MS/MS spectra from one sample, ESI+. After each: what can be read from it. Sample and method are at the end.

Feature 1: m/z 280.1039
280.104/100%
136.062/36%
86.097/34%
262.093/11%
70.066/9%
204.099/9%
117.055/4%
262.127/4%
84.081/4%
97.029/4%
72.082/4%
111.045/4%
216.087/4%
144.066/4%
C11H14N5O4+; most likely C11H13N5O4 as [M+H]+. No structure assigned. tR 297 s.
Peaks: m/z 70.066 C4H8N+; m/z 72.082 C4H10N+; m/z 84.081 C5H10N+; m/z 97.029 C5H5O2+; m/z 111.045 C6H7O2+; m/z 117.055 C5H9O3+; m/z 136.062 C5H6N5+; m/z 144.066 C6H10NO3+; m/z 280.104 precursor
Chance of each structure for C11H13N5O4 [M+H]+: decoyinine, C=C1OC(CO)(n2cnc3c(N)ncnc32)C(O)C1O 0.10; none of these 0.90

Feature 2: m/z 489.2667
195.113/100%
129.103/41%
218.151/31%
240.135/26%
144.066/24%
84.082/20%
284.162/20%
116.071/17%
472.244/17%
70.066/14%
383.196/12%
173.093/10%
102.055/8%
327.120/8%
C20H37N6O8+; most likely C20H36N6O8 as [M+H]+. No structure assigned. tR 298 s.
Peaks: m/z 70.066 C4H8N+; m/z 84.082 C5H10N+; m/z 102.055 C4H8NO2+; m/z 116.071 C5H10NO2+; m/z 129.103 C6H13N2O+; m/z 144.066 C6H10NO3+; m/z 173.093 C7H13N2O3+; m/z 195.113 C10H15N2O2+; m/z 218.151 C9H20N3O3+; m/z 240.135 C11H18N3O3+; m/z 284.162 C13H22N3O4+; m/z 327.120 C14H19N2O7+; m/z 472.244 C20H34N5O8+ loss of NH3

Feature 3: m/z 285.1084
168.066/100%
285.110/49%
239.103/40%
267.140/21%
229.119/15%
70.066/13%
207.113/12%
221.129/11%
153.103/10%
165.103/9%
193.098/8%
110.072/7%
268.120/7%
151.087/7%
C12H17N2O6+; most likely C12H16N2O6 as [M+H]+. No structure assigned. tR 300 s.
Peaks: m/z 70.066 C4H8N+; m/z 151.087 C8H11N2O+; m/z 153.103 C8H13N2O+; m/z 165.103 C9H13N2O+; m/z 168.066 C8H10NO3+; m/z 193.098 C10H13N2O2+ loss of C2H4O4; m/z 207.113 C11H15N2O2+ loss of CH2O4; m/z 229.119 C10H17N2O4+ loss of C2O2; m/z 239.103 C11H15N2O4+ loss of CH2O2; m/z 285.110 precursor

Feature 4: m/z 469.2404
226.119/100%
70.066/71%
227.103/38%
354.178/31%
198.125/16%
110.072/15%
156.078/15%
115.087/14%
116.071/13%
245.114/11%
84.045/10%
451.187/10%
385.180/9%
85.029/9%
C20H33N6O7+; most likely C20H32N6O7 as [M+H]+. No structure assigned. Likely class: Polypeptides. tR 301 s.
Peaks: m/z 70.066 C4H8N+; m/z 84.045 C4H6NO+; m/z 85.029 C4H5O2+; m/z 110.072 C5H8N3+; m/z 115.087 C5H11N2O+; m/z 116.071 C5H10NO2+; m/z 156.078 C6H10N3O2+; m/z 198.125 C9H16N3O2+; m/z 226.119 C10H16N3O3+; m/z 227.103 C10H15N2O4+; m/z 245.114 C10H17N2O5+; m/z 354.178 C15H24N5O5+
Chance of each structure for C20H32N6O7 [M+H]+: NC(=O)CCC(NC(=O)C1CCCN1)C(=O)NC(CCC(N)=O)C(=O)N1CCCC1C(=O)O (in silico) 0.16; none of these 0.84

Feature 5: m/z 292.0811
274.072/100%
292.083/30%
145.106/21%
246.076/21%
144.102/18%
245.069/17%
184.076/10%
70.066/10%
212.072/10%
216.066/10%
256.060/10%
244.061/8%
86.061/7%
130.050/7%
C14H14NO6+; most likely C14H13NO6 as [M+H]+. No structure assigned. tR 301 s.
Peaks: m/z 70.066 C4H8N+; m/z 86.061 C4H8NO+; m/z 130.050 C5H8NO3+; m/z 184.076 C12H10NO+; m/z 212.072 C13H10NO2+ loss of CH4O4; m/z 216.066 C12H10NO3+ loss of C2H4O3; m/z 244.061 C13H10NO4+ loss of CH4O2; m/z 245.069 C13H11NO4+•; m/z 274.072 C14H12NO5+ loss of H2O; m/z 292.083 precursor

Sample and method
Source given for the study: cereal vinegar sediment (food)
Instrument: Q Exactive HF-X
Study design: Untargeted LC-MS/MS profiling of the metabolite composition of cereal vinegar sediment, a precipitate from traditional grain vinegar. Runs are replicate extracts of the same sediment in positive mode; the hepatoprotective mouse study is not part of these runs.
Sample: method: positive mode, HSS T3, Q Exactive HF-X; extract: 80% methanol; material: cereal vinegar sediment
Dataset: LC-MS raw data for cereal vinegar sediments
